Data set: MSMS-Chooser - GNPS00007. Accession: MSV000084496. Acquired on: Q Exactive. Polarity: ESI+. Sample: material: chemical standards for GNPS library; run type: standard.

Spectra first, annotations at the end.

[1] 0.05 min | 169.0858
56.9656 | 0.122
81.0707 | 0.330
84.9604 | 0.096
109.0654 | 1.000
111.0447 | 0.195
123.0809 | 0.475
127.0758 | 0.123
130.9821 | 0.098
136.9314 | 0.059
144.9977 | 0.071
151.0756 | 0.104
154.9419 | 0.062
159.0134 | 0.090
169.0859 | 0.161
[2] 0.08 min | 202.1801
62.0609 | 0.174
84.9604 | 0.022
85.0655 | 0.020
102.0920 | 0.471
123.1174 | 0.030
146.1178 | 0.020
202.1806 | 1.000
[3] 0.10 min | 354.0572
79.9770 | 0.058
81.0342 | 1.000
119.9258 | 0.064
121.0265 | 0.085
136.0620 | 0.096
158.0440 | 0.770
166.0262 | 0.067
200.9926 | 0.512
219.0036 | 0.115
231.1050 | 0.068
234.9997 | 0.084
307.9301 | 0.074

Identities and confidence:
1 (169.0858): C9H13O3+; most likely C9H12O3 as [M+H]+. No structure assigned.
Possible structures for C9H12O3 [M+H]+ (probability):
- 3-methyl-2-(3-oxobutyl)-2H-furan-5-one, CC(=O)CCC1OC(=O)C=C1C 0.18
- 3,5-dimethyl-5-(2-oxopropyl)furan-2-one, CC(=O)CC1(C)C=C(C)C(=O)O1 0.14
- CC(=O)CCC1=C(C)COC1=O (in silico) 0.07
- CC(=O)CC1OC(=O)C(C)=C1C (in silico) 0.03
- none of these 0.58
Peak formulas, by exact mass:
- 169.0859 C9H13O3+ precursor
- 151.0756 C9H11O2+ (H2O lost)
- 127.0758 C7H11O2+ (C2H2O lost)
- 123.0809 C8H11O+ (CH2O2 lost)
- 111.0447 C6H7O2+ (C3H6O lost)
- 109.0654 C7H9O+ (C2H4O2 lost)
- 81.0707 C6H9+ (C3H4O3 lost)
2 (202.1801): Neutral formula C11H23NO2 ([M+H]+); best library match 4-Hydroxy-1-(2-hydroxyethyl)-2,2,6,6-tetramethylpiperidine, SMILES CC1(C)CC(O)CC(C)(C)N1CCO.
Peak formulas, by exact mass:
- 202.1806 C11H24NO2+ precursor
- 146.1178 C7H16NO2+ (C4H8 lost)
- 123.1174 C9H15+ (C2H9NO2 lost)
- 102.0920 C5H12NO+
- 85.0655 C5H9O+
- 62.0609 C2H8NO+
3 (354.0572): Level 2: Deoxyadenosine monophosphate | C10H14N5O6P | [M+Na]+ | Nc1ncnc2c1ncn2C1CC(O)C(COP(=O)(O)O)O1.
Peak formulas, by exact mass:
- 219.0036 C5H9NaO6P+
- 121.0265 C5H6NaO2+
- 81.0342 C5H5O+
